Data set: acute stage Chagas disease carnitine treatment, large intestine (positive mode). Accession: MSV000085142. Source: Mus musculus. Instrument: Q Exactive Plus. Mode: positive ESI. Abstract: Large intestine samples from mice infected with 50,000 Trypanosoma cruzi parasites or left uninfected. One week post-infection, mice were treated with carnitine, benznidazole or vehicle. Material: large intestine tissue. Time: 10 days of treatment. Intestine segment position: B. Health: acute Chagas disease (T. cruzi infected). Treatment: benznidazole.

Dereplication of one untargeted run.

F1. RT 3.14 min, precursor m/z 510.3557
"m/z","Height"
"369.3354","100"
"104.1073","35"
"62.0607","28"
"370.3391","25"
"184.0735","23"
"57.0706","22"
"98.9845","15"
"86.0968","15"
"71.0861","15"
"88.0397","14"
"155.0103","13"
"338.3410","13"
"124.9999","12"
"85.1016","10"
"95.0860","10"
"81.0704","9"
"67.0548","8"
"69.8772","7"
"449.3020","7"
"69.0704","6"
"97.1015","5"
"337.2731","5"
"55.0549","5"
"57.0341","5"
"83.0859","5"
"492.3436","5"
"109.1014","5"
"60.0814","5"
Ion formula C25H53NO7P+; adduct and structure open. Likely class: Glycerophospholipids.
Peak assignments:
- m/z 492.3436 C25H51NO6P+
- m/z 449.3020 C23H46O6P+
- m/z 369.3354 C23H45O3+
- m/z 338.3410 C22H44NO+
- m/z 184.0735 C5H15NO4P+
- m/z 155.0103 C3H8O5P+
- m/z 124.9999 C2H6O4P+
- m/z 109.1014 C8H13+
- m/z 104.1073 C5H14NO+
- m/z 98.9845 H4O4P+
- m/z 97.1015 C7H13+
- m/z 95.0860 C7H11+
- m/z 88.0397 C3H6NO2+
- m/z 86.0968 C5H12N+
- m/z 85.1016 C6H13+
- m/z 83.0859 C6H11+
- m/z 81.0704 C6H9+
- m/z 71.0861 C5H11+
- m/z 69.0704 C5H9+
- m/z 67.0548 C5H7+
- m/z 62.0607 C2H8NO+
- m/z 60.0814 C3H10N+
- m/z 57.0706 C4H9+
- m/z 57.0341 C3H5O+
- m/z 55.0549 C4H7+

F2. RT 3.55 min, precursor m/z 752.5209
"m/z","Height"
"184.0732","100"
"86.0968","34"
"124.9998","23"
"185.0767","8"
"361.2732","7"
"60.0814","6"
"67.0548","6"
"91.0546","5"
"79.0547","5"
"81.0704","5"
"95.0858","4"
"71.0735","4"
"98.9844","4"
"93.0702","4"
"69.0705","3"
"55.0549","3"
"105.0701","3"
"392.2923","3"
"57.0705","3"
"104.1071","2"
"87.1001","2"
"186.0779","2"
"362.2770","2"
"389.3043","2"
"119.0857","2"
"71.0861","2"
Lipid: PC 34:5 (C42H74NO8P, [M+H]+). Only the total of carbons and double bonds is known.
Peak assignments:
- m/z 361.2732 C23H37O3+
- m/z 184.0732 C5H15NO4P+
- m/z 124.9998 C2H6O4P+
- m/z 95.0858 C7H11+
- m/z 91.0546 C7H7+
- m/z 86.0968 C5H12N+
- m/z 81.0704 C6H9+
- m/z 79.0547 C6H7+
- m/z 67.0548 C5H7+
- m/z 60.0814 C3H10N+

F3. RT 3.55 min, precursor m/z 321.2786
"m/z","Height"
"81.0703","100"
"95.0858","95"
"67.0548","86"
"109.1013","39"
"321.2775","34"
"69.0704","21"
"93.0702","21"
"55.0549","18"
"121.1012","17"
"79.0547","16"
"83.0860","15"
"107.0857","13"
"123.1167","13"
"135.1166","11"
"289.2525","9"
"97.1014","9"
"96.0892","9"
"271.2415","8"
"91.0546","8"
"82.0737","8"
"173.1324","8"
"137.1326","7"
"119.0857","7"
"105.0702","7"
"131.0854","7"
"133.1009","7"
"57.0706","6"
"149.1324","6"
Ion formula C21H37O2+; adduct and structure open.
Peak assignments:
- m/z 321.2775 C21H37O2+ (precursor)
- m/z 289.2525 C20H33O+
- m/z 271.2415 C20H31+
- m/z 173.1324 C13H17+
- m/z 149.1324 C11H17+
- m/z 137.1326 C10H17+
- m/z 135.1166 C10H15+
- m/z 133.1009 C10H13+
- m/z 131.0854 C10H11+
- m/z 123.1167 C9H15+
- m/z 121.1012 C9H13+
- m/z 119.0857 C9H11+
- m/z 109.1013 C8H13+
- m/z 107.0857 C8H11+
- m/z 105.0702 C8H9+
- m/z 97.1014 C7H13+
- m/z 95.0858 C7H11+
- m/z 93.0702 C7H9+
- m/z 91.0546 C7H7+
- m/z 83.0860 C6H11+
- m/z 81.0703 C6H9+
- m/z 79.0547 C6H7+
- m/z 69.0704 C5H9+
- m/z 67.0548 C5H7+
- m/z 57.0706 C4H9+
- m/z 55.0549 C4H7+

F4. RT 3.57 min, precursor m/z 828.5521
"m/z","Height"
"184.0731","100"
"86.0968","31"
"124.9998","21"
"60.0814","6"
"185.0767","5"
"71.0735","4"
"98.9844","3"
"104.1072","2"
Fragments are those of a phosphatidylcholine. Mass fits PC 40:9, C48H78NO8P, as [M+H]+.
Peak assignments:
- m/z 184.0731 C5H15NO4P+
- m/z 124.9998 C2H6O4P+
- m/z 86.0968 C5H12N+
- m/z 60.0814 C3H10N+

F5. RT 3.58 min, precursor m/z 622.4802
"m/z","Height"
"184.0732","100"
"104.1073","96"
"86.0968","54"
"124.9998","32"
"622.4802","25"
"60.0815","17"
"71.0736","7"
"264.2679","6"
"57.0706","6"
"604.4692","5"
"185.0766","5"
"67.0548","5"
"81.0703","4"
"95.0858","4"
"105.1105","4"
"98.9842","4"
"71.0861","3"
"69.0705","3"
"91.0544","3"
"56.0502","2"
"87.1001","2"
Ion formula C33H69NO7P+; adduct and structure open.
Peak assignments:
- m/z 622.4802 C33H69NO7P+ (precursor)
- m/z 604.4692 C33H67NO6P+
- m/z 264.2679 C18H34N+
- m/z 184.0732 C5H15NO4P+
- m/z 124.9998 C2H6O4P+
- m/z 104.1073 C5H14NO+
- m/z 86.0968 C5H12N+
- m/z 81.0703 C6H9+
- m/z 67.0548 C5H7+
- m/z 60.0815 C3H10N+
- m/z 57.0706 C4H9+

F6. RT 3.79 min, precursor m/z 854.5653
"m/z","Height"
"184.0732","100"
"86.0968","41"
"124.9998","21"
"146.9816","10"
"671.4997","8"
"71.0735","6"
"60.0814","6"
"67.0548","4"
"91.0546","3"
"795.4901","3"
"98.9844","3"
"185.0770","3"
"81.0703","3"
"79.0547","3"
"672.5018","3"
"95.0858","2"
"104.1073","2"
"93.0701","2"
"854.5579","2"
Ion formula C48H82NNaO8P+; adduct and structure open. Another ion of the same compound would help confirm this.
Peak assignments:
- m/z 146.9816 C2H5NaO4P+
- m/z 86.0968 C5H12N+
- m/z 60.0814 C3H10N+

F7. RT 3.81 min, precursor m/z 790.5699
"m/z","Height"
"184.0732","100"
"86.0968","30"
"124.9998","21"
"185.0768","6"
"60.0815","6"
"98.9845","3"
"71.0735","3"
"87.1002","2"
Lipid PC O-38:7 (C46H80NO7P, [M+H]+); chains and positions are not fixed.
Peak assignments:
- m/z 184.0732 C5H15NO4P+
- m/z 124.9998 C2H6O4P+
- m/z 86.0968 C5H12N+
- m/z 60.0815 C3H10N+

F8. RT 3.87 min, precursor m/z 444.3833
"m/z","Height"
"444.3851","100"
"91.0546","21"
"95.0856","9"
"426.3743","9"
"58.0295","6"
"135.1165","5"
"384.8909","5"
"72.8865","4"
Ion formula C29H50NO2+; adduct and structure open.
Candidates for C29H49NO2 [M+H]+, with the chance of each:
- 9-benzyl-7-pentadecyl-3-oxa-9-azabicyclo[3.3.1]nonan-7-ol, CCCCCCCCCCCCCCCC1(O)CC2COCC(C1)N2Cc1ccccc1 0.22
- CC(C)C(CCC(C)C1CCC2(C)C3CCC4C(C)C(O)CCC45CC35CCC12C)=NO 0.09
- benzyl N-[(Z)-henicos-12-enyl]carbamate, CCCCCCCCC=CCCCCCCCCCCCNC(=O)OCc1ccccc1 0.04
- not listed 0.65
Peak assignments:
- m/z 444.3851 C29H50NO2+ (precursor)
- m/z 426.3743 C29H48NO+
- m/z 135.1165 C10H15+
- m/z 95.0856 C7H11+
- m/z 91.0546 C7H7+
- m/z 58.0295 C2H4NO+

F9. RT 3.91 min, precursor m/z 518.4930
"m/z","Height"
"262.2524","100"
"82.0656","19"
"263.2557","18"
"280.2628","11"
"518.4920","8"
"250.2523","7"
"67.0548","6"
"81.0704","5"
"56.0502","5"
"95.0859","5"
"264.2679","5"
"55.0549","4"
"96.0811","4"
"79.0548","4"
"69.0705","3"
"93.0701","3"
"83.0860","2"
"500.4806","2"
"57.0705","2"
Ion formula C34H64NO2+; adduct and structure open. Likely class: Sphingolipids.
Peak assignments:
- m/z 518.4920 C34H64NO2+ (precursor)
- m/z 280.2628 C18H34NO+
- m/z 264.2679 C18H34N+
- m/z 262.2524 C18H32N+
- m/z 250.2523 C17H32N+
- m/z 96.0811 C6H10N+
- m/z 95.0859 C7H11+
- m/z 82.0656 C5H8N+
- m/z 81.0704 C6H9+
- m/z 79.0548 C6H7+
- m/z 67.0548 C5H7+
- m/z 56.0502 C3H6N+
- m/z 55.0549 C4H7+

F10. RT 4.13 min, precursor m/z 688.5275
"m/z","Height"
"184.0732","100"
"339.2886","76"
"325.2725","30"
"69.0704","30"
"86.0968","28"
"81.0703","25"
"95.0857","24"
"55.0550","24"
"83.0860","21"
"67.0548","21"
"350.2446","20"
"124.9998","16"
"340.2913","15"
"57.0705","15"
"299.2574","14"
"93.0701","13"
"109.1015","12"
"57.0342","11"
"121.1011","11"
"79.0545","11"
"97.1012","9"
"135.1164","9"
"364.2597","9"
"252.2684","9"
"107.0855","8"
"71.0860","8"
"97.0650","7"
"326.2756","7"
Ion formula C38H75NO7P+; adduct and structure open.
Peak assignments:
- m/z 350.2446 C17H37NO4P+
- m/z 339.2886 C21H39O3+
- m/z 299.2574 C18H35O3+
- m/z 252.2684 C17H34N+
- m/z 184.0732 C5H15NO4P+
- m/z 135.1164 C10H15+
- m/z 124.9998 C2H6O4P+
- m/z 121.1011 C9H13+
- m/z 109.1015 C8H13+
- m/z 107.0855 C8H11+
- m/z 97.1012 C7H13+
- m/z 97.0650 C6H9O+
- m/z 95.0857 C7H11+
- m/z 93.0701 C7H9+
- m/z 86.0968 C5H12N+
- m/z 83.0860 C6H11+
- m/z 81.0703 C6H9+
- m/z 79.0545 C6H7+
- m/z 71.0860 C5H11+
- m/z 69.0704 C5H9+
- m/z 67.0548 C5H7+
- m/z 57.0705 C4H9+
- m/z 57.0342 C3H5O+
- m/z 55.0550 C4H7+

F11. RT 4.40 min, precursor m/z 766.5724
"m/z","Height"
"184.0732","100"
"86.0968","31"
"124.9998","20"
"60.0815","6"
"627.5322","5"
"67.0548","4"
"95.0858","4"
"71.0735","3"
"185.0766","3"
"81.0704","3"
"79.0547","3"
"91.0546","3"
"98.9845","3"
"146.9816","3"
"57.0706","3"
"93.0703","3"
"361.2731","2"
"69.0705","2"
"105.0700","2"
Ion formula C44H81NO7P+; adduct and structure open.
Peak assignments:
- m/z 184.0732 C5H15NO4P+
- m/z 124.9998 C2H6O4P+
- m/z 86.0968 C5H12N+
- m/z 67.0548 C5H7+
- m/z 60.0815 C3H10N+

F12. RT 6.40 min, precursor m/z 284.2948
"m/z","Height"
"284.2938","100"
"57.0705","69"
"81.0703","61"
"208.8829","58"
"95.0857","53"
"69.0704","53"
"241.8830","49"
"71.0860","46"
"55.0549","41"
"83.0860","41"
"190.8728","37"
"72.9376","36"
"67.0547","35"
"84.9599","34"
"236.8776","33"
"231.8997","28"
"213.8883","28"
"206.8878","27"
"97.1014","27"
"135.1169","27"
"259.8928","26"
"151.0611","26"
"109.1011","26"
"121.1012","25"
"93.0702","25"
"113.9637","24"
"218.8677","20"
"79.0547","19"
Ion formula C18H38NO+; adduct and structure open.
Peak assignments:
- m/z 284.2938 C18H38NO+ (precursor)
- m/z 135.1169 C10H15+
- m/z 121.1012 C9H13+
- m/z 109.1011 C8H13+
- m/z 97.1014 C7H13+
- m/z 95.0857 C7H11+
- m/z 93.0702 C7H9+
- m/z 83.0860 C6H11+
- m/z 81.0703 C6H9+
- m/z 79.0547 C6H7+
- m/z 71.0860 C5H11+
- m/z 69.0704 C5H9+
- m/z 67.0547 C5H7+
- m/z 57.0705 C4H9+
- m/z 55.0549 C4H7+
